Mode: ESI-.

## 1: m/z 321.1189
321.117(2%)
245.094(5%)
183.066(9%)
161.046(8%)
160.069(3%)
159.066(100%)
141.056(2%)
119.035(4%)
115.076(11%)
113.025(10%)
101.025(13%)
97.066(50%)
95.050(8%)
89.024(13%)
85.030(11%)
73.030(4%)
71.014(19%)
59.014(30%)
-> The ion is C13H21O9-. Collision energy 27.5.
Peaks:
  59.014: C2H3O2-
  71.014: C3H3O2-
  85.030: C4H5O2-
  89.024: C3H5O3-
  95.050: C6H7O-
  97.066: C6H9O-
  101.025: C4H5O3-
  113.025: C5H5O3-
  115.076: C6H11O2-
  119.035: C4H7O4-
  159.066: C7H11O4-
  161.046: C6H9O5-
  183.066: C9H11O4-
  321.117: C13H21O9- precursor

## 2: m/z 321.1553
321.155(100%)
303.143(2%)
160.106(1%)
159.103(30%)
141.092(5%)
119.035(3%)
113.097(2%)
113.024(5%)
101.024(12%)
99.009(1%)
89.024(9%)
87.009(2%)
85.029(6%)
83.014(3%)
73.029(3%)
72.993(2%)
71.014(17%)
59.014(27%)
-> The ion is C14H25O8-. Class: Fatty Acyls. Collision energy 27.5.
Peaks:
  59.014: C2H3O2-
  71.014: C3H3O2-
  72.993: C2HO3-
  73.029: C3H5O2-
  83.014: C4H3O2-
  85.029: C4H5O2-
  87.009: C3H3O3-
  89.024: C3H5O3-
  101.024: C4H5O3-
  113.024: C5H5O3-
  113.097: C7H13O-
  119.035: C4H7O4-
  141.092: C8H13O2-
  159.103: C8H15O3-
  321.155: C14H25O8- precursor

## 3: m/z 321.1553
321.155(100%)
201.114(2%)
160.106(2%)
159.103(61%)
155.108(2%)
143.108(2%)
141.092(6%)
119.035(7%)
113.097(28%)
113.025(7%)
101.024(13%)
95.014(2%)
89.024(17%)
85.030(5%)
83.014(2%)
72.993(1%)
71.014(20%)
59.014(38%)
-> Ion C14H25O8-, likely [M-H]- of C14H26O8; structure open. Class: Fatty Acyls. Collision energy 27.5.
Ranked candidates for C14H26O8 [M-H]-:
  CCCCCCC(OC1OC(CO)C(O)C(O)C1O)C(=O)O (in silico): 0.16
  other: 0.84
Peaks:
  59.014: C2H3O2-
  71.014: C3H3O2-
  85.030: C4H5O2-
  89.024: C3H5O3-
  101.024: C4H5O3-
  113.025: C5H5O3-
  113.097: C7H13O-
  119.035: C4H7O4-
  141.092: C8H13O2-
  159.103: C8H15O3-
  321.155: C14H25O8- precursor

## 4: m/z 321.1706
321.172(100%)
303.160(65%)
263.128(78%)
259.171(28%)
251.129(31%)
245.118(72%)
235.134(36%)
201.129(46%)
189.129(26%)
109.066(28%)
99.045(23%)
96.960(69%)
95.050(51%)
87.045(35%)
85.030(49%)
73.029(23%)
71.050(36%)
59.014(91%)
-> The ion is C18H25O5-. Collision energy 27.5.
Peaks:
  59.014: C2H3O2-
  71.050: C4H7O-
  73.029: C3H5O2-
  85.030: C4H5O2-
  87.045: C4H7O2-
  95.050: C6H7O-
  99.045: C5H7O2-
  109.066: C7H9O-
  189.129: C13H17O-
  201.129: C14H17O-
  235.134: C14H19O3-
  251.129: C14H19O4-
  259.171: C17H23O2-
  321.172: C18H25O5- precursor

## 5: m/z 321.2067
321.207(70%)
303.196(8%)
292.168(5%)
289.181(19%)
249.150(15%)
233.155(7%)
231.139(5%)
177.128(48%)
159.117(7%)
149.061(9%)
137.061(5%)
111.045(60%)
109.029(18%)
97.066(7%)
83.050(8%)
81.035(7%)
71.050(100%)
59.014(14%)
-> The ion is C19H29O4-. Collision energy 27.5.
Peaks:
  59.014: C2H3O2-
  71.050: C4H7O-
  81.035: C5H5O-
  83.050: C5H7O-
  97.066: C6H9O-
  109.029: C6H5O2-
  111.045: C6H7O2-
  137.061: C8H9O2-
  149.061: C9H9O2-
  159.117: C12H15-
  177.128: C12H17O-
  233.155: C15H21O2-
  249.150: C15H21O3-
  289.181: C18H25O3-
  321.207: C19H29O4- precursor

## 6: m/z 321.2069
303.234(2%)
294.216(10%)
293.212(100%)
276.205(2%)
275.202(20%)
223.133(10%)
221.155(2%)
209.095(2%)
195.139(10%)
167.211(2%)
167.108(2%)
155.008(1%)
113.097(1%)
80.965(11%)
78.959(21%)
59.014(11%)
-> The ion is C19H29O4-. Collision energy 27.5.
Peaks:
  59.014: C2H3O2-
  195.139: C12H19O2-
  275.202: C18H27O2-
  293.212: C18H29O3-

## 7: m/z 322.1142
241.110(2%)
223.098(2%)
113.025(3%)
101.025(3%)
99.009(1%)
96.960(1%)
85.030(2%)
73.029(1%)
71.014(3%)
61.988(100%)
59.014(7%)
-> Ion formula probably C12H20NO9-. Collision energy 27.5.
Peaks:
  59.014: C2H3O2-

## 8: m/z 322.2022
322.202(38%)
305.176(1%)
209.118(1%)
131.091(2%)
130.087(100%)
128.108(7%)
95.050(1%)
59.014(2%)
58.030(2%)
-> Ion C18H28NO4-, likely [M-H]- of C18H29NO4; structure open. Collision energy 27.5.
Ranked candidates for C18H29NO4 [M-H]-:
  JA-L-Ile, CCC=CCC1C(=O)CCC1CC(=O)NC(C(=O)O)C(C)CC: 0.30
  CCC=CCC1C(=O)CCC1CC(=O)NC(CC(C)C)C(=O)O: 0.13
  other: 0.57
Peaks:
  128.108: C7H14NO-
  130.087: C6H12NO2-
  322.202: C18H28NO4- precursor

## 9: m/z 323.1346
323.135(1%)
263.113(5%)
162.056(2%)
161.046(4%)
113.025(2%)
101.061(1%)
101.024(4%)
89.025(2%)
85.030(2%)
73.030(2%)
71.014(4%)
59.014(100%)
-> The ion is C13H23O9-. Collision energy 27.5.
Peaks:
  59.014: C2H3O2-
  71.014: C3H3O2-
  101.024: C4H5O3-
  161.046: C6H9O5-
  323.135: C13H23O9- precursor

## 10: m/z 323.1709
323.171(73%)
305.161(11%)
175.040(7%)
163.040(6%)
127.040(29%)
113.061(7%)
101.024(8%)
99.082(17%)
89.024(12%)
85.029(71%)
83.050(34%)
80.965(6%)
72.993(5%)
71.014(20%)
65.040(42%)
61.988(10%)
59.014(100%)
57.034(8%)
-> The ion is C14H27O8-. Collision energy 27.5.
Peaks:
  57.034: C3H5O-
  59.014: C2H3O2-
  65.040: C5H5-
  71.014: C3H3O2-
  72.993: C2HO3-
  83.050: C5H7O-
  85.029: C4H5O2-
  89.024: C3H5O3-
  99.082: C6H11O-
  101.024: C4H5O3-
  113.061: C6H9O2-
  127.040: C6H7O3-
  163.040: C9H7O3-
  175.040: C10H7O3-
  305.161: C14H25O7-
  323.171: C14H27O8- precursor

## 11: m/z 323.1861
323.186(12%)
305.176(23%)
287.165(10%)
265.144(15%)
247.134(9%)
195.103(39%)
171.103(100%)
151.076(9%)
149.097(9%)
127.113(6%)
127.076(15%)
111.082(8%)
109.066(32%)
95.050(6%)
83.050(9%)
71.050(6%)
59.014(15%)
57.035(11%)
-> The ion is C18H27O5-. Collision energy 27.5.
Peaks:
  57.035: C3H5O-
  59.014: C2H3O2-
  71.050: C4H7O-
  83.050: C5H7O-
  95.050: C6H7O-
  109.066: C7H9O-
  111.082: C7H11O-
  127.076: C7H11O2-
  127.113: C8H15O-
  149.097: C10H13O-
  151.076: C9H11O2-
  171.103: C9H15O3-
  195.103: C11H15O3-
  287.165: C18H23O3-
  323.186: C18H27O5- precursor

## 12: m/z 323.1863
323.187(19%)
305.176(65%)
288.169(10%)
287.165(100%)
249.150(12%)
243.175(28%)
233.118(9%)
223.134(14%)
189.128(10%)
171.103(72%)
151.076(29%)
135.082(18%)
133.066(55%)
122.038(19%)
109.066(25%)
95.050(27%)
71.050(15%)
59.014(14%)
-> The ion is C18H27O5-. Collision energy 27.5.
Peaks:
  59.014: C2H3O2-
  71.050: C4H7O-
  95.050: C6H7O-
  109.066: C7H9O-
  122.038: C7H6O2-•
  133.066: C9H9O-
  135.082: C9H11O-
  151.076: C9H11O2-
  171.103: C9H15O3-
  189.128: C13H17O-
  223.134: C13H19O3-
  243.175: C17H23O-
  249.150: C15H21O3-
  287.165: C18H23O3-
  305.176: C18H25O4-
  323.187: C18H27O5- precursor

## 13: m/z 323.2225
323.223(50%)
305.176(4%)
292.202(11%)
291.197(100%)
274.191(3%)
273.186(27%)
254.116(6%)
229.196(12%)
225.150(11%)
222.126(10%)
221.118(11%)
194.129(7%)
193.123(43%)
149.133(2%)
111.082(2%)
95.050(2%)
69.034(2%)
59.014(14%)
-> Ion C19H31O4-, likely [M-H]- of C19H32O4; structure open. Collision energy 27.5.
Ranked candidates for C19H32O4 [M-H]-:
  CCC=CCC(O)C=CC=CC(CCCCCCC(=O)O)OC (in silico): 0.11
  other: 0.89
Peaks:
  59.014: C2H3O2-
  193.123: C12H17O2-
  221.118: C13H17O3-
  222.126: C13H18O3-•
  225.150: C13H21O3-
  229.196: C17H25-
  291.197: C18H27O3-
  323.223: C19H31O4- precursor

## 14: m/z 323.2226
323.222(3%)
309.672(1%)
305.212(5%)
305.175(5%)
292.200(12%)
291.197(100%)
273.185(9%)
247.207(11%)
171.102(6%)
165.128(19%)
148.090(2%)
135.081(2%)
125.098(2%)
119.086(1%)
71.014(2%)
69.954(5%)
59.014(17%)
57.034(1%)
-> Ion C19H31O4-, likely [M-H]- of C19H32O4; structure open. Collision energy 27.5.
Peaks:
  59.014: C2H3O2-
  165.128: C11H17O-
  171.102: C9H15O3-
  247.207: C17H27O-
  291.197: C18H27O3-
  323.222: C19H31O4- precursor

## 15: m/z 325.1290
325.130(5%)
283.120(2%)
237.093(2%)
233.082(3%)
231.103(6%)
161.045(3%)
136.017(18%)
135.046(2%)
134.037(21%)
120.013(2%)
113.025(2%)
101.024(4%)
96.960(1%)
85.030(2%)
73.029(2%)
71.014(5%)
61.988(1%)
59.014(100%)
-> Ion C16H21O7-, likely [M-H]- of C16H22O7; structure open. Collision energy 27.5.
Peaks:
  59.014: C2H3O2-
  71.014: C3H3O2-
  134.037: C8H6O2-•
  136.017: C7H4O3-•
  231.103: C14H15O3-
  325.130: C16H21O7- precursor

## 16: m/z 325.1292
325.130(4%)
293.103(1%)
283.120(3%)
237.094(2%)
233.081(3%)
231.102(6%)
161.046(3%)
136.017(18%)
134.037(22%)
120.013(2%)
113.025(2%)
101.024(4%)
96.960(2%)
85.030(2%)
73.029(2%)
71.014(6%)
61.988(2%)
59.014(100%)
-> Ion C16H21O7-, likely [M-H]- of C16H22O7; structure open. Collision energy 27.5.
Peaks:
  59.014: C2H3O2-
  71.014: C3H3O2-
  101.024: C4H5O3-
  134.037: C8H6O2-•
  136.017: C7H4O3-•
  231.102: C14H15O3-
  325.130: C16H21O7- precursor

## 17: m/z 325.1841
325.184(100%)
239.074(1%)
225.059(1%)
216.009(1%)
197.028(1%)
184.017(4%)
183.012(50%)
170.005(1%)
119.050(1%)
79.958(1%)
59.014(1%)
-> Ion C18H29O3S-, likely [M-H]- of C18H30O3S; structure open. Class: Benzene and substituted derivatives. Collision energy 27.5.
Ranked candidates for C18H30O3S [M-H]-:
  4-dodecan-6-ylbenzenesulfonic acid, CCCCCCC(CCCCC)c1ccc(S(=O)(=O)O)cc1: 0.24
  4-dodecan-3-ylbenzenesulfonic acid, CCCCCCCCCC(CC)c1ccc(S(=O)(=O)O)cc1: 0.13
  4-dodecan-5-ylbenzenesulfonic acid, CCCCCCCC(CCCC)c1ccc(S(=O)(=O)O)cc1: 0.11
  Dodecylbenzenesulfonic acid, CCCCCCCCCCCCc1ccc(S(=O)(=O)O)cc1: 0.05
  4-dodecan-4-ylbenzenesulfonic acid, CCCCCCCCC(CCC)c1ccc(S(=O)(=O)O)cc1: 0.04
  other: 0.43
Peaks:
  183.012: C8H7O3S-
  325.184: C18H29O3S- precursor

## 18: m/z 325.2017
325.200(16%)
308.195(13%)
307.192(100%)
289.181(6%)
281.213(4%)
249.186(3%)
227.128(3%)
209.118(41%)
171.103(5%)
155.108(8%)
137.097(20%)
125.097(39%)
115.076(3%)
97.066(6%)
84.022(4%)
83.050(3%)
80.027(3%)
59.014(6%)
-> Ion C18H29O5-, likely [M-H]- of C18H30O5; structure open. Collision energy 27.5.
Peaks:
  59.014: C2H3O2-
  97.066: C6H9O-
  125.097: C8H13O-
  137.097: C9H13O-
  155.108: C9H15O2-
  171.103: C9H15O3-
  209.118: C12H17O3-
  289.181: C18H25O3-
  307.192: C18H27O4-
  325.200: C18H29O5- precursor

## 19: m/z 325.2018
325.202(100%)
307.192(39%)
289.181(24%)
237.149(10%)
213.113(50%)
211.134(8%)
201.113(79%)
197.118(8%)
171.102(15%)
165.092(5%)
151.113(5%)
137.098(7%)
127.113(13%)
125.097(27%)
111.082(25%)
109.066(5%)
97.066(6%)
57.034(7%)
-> Ion C18H29O5-, likely [M-H]- of C18H30O5; structure open. Collision energy 27.5.
Peaks:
  57.034: C3H5O-
  97.066: C6H9O-
  109.066: C7H9O-
  111.082: C7H11O-
  125.097: C8H13O-
  127.113: C8H15O-
  137.098: C9H13O-
  151.113: C10H15O-
  165.092: C10H13O2-
  171.102: C9H15O3-
  197.118: C11H17O3-
  201.113: C10H17O4-
  211.134: C12H19O3-
  213.113: C11H17O4-
  237.149: C14H21O3-
  307.192: C18H27O4-
  325.202: C18H29O5- precursor

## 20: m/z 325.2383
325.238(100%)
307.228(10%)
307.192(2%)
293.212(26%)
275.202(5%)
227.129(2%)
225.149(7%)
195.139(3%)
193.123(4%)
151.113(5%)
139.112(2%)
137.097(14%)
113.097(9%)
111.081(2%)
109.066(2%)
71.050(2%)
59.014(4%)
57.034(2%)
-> The ion is C19H33O4-. Collision energy 27.5.
Peaks:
  57.034: C3H5O-
  59.014: C2H3O2-
  71.050: C4H7O-
  109.066: C7H9O-
  111.081: C7H11O-
  113.097: C7H13O-
  137.097: C9H13O-
  139.112: C9H15O-
  151.113: C10H15O-
  195.139: C12H19O2-
  227.129: C12H19O4-
  275.202: C18H27O2-
  293.212: C18H29O3-
  325.238: C19H33O4- precursor

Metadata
Species named by the depositors: Boehmeria nivea
Instrument: Q Exactive
Data set: Reference metabolome of Boehmeria nivea, several tissues, redundant spectra removed
